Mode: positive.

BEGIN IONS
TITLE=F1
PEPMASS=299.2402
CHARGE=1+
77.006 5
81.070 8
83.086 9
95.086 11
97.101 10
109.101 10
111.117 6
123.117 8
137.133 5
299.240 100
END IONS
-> Ion C18H35OS+, likely [M+H]+ of C18H34OS; structure open. Confidence 0.91. RT = 656 s.
Peak assignments: 77.006 = C2H5OS+; 81.070 = C6H9+; 83.086 = C6H11+; 95.086 = C7H11+; 97.101 = C7H13+; 109.101 = C8H13+; 111.117 = C8H15+; 123.117 = C9H15+; 137.133 = C10H17+; 299.240 = C18H35OS+ (precursor)

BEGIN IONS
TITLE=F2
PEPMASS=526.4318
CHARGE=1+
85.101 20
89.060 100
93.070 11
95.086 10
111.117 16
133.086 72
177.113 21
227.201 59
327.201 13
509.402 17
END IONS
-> Ion C27H60NO8+, likely [M+NH4]+ of C27H56O8; structure open. Likely class: Organooxygen compounds. Confidence 0.91. RT = 666 s.
Chance of each structure for C27H56O8 [M+NH4]+: CCCCCCCCCCCCCOCCOCCOCCOCCOCCOCCOCCO: 0.45; CC(C)CCCCCCCCCCOCCOCCOCCOCCOCCOCCOCCO: 0.06; something else: 0.49
Peak assignments: 85.101 = C6H13+; 93.070 = C7H9+; 95.086 = C7H11+; 111.117 = C8H15+; 227.201 = C14H27O2+; 327.201 = C14H31O8+

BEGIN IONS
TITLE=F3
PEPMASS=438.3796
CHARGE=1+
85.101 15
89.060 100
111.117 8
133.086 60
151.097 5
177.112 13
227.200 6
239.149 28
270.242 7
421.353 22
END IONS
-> Ion C23H52NO6+, likely [M+NH4]+ of C23H48O6; structure open. Likely class: Organooxygen compounds. Confidence 0.97. RT = 667 s.
Chance of each structure for C23H48O6 [M+NH4]+: 2-[2-[2-[2-(2-tridecoxyethoxy)ethoxy]ethoxy]ethoxy]ethanol, CCCCCCCCCCCCCOCCOCCOCCOCCOCCO: 0.30; something else: 0.70
Peak assignments: 85.101 = C6H13+; 111.117 = C8H15+; 151.097 = C6H15O4+; 227.200 = C14H27O2+; 239.149 = C10H23O6+; 421.353 = C23H49O6+

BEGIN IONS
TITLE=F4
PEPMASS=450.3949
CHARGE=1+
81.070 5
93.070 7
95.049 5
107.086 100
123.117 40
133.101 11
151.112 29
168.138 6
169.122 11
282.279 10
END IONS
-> Ion formula probably C28H52NO3+. Confidence 0.81. RT = 684 s.
Peak assignments: 81.070 = C6H9+; 93.070 = C7H9+; 95.049 = C6H7O+; 107.086 = C8H11+; 123.117 = C9H15+; 133.101 = C10H13+; 151.112 = C10H15O+; 168.138 = C10H18NO+; 169.122 = C10H17O2+; 282.279 = C18H36NO+

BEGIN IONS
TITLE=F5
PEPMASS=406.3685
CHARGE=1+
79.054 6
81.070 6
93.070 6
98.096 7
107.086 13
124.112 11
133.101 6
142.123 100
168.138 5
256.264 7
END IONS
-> Composition C26H48NO2+; not identified further. Confidence 0.98. RT = 699 s.
Peak assignments: 79.054 = C6H7+; 81.070 = C6H9+; 93.070 = C7H9+; 98.096 = C6H12N+; 107.086 = C8H11+; 124.112 = C8H14N+; 133.101 = C10H13+; 142.123 = C8H16NO+; 168.138 = C10H18NO+; 256.264 = C16H34NO+

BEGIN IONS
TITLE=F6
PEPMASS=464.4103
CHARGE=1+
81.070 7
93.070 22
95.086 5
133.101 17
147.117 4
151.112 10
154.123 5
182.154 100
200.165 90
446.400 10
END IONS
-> Composition C29H54NO3+; not identified further. Confidence 0.91. RT = 703 s.
Peak assignments: 81.070 = C6H9+; 93.070 = C7H9+; 95.086 = C7H11+; 133.101 = C10H13+; 151.112 = C10H15O+; 154.123 = C9H16NO+; 182.154 = C11H20NO+; 200.165 = C11H22NO2+; 446.400 = C29H52NO2+

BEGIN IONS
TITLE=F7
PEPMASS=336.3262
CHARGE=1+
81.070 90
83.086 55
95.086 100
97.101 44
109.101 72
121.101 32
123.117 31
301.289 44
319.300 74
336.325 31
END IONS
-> Ion C22H42NO+, likely [M+H]+ of C22H41NO; structure open. Confidence 0.95. RT = 705 s.
Peak assignments: 81.070 = C6H9+; 83.086 = C6H11+; 95.086 = C7H11+; 97.101 = C7H13+; 109.101 = C8H13+; 121.101 = C9H13+; 123.117 = C9H15+; 301.289 = C22H37+; 319.300 = C22H39O+; 336.325 = C22H42NO+ (precursor)

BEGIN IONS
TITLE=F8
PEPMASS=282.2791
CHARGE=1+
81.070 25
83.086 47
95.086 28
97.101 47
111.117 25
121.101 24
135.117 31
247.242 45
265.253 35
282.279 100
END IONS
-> Composition C18H36NO+; not identified further. Likely class: Fatty Acyls. Confidence 1.00. RT = 705 s.
Peak assignments: 81.070 = C6H9+; 83.086 = C6H11+; 95.086 = C7H11+; 97.101 = C7H13+; 111.117 = C8H15+; 121.101 = C9H13+; 135.117 = C10H15+; 247.242 = C18H31+; 265.253 = C18H33O+; 282.279 = C18H36NO+ (precursor)

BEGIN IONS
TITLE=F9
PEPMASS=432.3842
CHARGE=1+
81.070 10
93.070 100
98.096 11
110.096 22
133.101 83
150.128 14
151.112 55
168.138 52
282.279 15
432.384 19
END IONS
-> Composition C28H50NO2+; not identified further. Confidence 0.95. RT = 707 s.
Peak assignments: 81.070 = C6H9+; 93.070 = C7H9+; 98.096 = C6H12N+; 110.096 = C7H12N+; 133.101 = C10H13+; 150.128 = C10H16N+; 151.112 = C10H15O+; 168.138 = C10H18NO+; 282.279 = C18H36NO+; 432.384 = C28H50NO2+ (precursor)

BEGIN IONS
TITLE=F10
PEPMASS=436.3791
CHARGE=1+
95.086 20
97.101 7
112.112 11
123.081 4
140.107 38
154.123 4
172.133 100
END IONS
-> Ion C27H50NO3+, likely [M+H]+ of C27H49NO3; structure open. Confidence 0.97. RT = 708 s.
Peak assignments: 95.086 = C7H11+; 97.101 = C7H13+; 112.112 = C7H14N+; 140.107 = C8H14NO+; 154.123 = C9H16NO+; 172.133 = C9H18NO2+

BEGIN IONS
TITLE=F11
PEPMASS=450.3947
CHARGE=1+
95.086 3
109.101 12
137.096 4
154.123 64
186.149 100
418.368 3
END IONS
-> Ion C28H52NO3+, likely [M+H]+ of C28H51NO3; structure open. Likely class: Fatty Acyls. Confidence 0.99. RT = 719 s.
Chance of each structure for C28H51NO3 [M+H]+: CCCCCCCCC=CCCCCCCCC(=O)NCC1(CC(=O)OC)CCCCC1 (in silico): 0.15; something else: 0.85
Peak assignments: 109.101 = C8H13+; 137.096 = C9H13O+; 154.123 = C9H16NO+; 186.149 = C10H20NO2+

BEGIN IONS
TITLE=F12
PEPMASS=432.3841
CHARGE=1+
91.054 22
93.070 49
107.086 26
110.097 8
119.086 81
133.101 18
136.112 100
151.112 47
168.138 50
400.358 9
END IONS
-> Ion C28H50NO2+, likely [M+H]+ of C28H49NO2; structure open. Confidence 0.73. RT = 728 s.
Peak assignments: 91.054 = C7H7+; 93.070 = C7H9+; 107.086 = C8H11+; 110.097 = C7H12N+; 119.086 = C9H11+; 133.101 = C10H13+; 136.112 = C9H14N+; 151.112 = C10H15O+; 168.138 = C10H18NO+; 400.358 = C27H46NO+

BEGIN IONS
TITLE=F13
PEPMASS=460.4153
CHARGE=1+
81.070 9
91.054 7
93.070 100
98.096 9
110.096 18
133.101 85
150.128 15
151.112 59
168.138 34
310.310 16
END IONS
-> Composition C30H54NO2+; not identified further. Confidence 0.97. RT = 738 s.
Peak assignments: 81.070 = C6H9+; 91.054 = C7H7+; 93.070 = C7H9+; 98.096 = C6H12N+; 110.096 = C7H12N+; 133.101 = C10H13+; 150.128 = C10H16N+; 151.112 = C10H15O+; 168.138 = C10H18NO+; 310.310 = C20H40NO+

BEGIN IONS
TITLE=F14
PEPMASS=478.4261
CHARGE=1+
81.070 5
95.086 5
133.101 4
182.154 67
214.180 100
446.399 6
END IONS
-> Ion C30H56NO3+, likely [M+H]+ of C30H55NO3; structure open. Confidence 0.95. RT = 751 s.
Peak assignments: 81.070 = C6H9+; 95.086 = C7H11+; 182.154 = C11H20NO+; 214.180 = C12H24NO2+; 446.399 = C29H52NO2+

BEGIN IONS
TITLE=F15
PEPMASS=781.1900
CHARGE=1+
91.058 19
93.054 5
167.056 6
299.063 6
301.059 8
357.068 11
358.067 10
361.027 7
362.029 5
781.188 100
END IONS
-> No annotation. RT = 760 s

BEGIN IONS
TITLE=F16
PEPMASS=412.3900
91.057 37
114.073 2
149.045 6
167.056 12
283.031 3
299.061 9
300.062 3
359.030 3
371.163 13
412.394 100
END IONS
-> Unknown. RT = 784 s

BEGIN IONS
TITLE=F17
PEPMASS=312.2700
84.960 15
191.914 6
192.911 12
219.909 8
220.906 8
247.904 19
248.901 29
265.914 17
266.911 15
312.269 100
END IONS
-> Unassigned. RT = 788 s

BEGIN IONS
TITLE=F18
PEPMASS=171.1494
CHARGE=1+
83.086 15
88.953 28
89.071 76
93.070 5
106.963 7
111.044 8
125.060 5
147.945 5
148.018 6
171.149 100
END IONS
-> Ion C9H19N2O+, likely [M+H]+ of C9H18N2O; structure open. Confidence 0.96. RT = 819 s.
Peak assignments: 83.086 = C6H11+; 89.071 = C3H9N2O+; 93.070 = C7H9+; 171.149 = C9H19N2O+ (precursor)

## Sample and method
Source given for the study: environmental samples
Acquired on: Q Exactive
Setting: coral reef, Moorea
Material: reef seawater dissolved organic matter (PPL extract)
Extract: solid-phase extraction (PPL)
Dataset: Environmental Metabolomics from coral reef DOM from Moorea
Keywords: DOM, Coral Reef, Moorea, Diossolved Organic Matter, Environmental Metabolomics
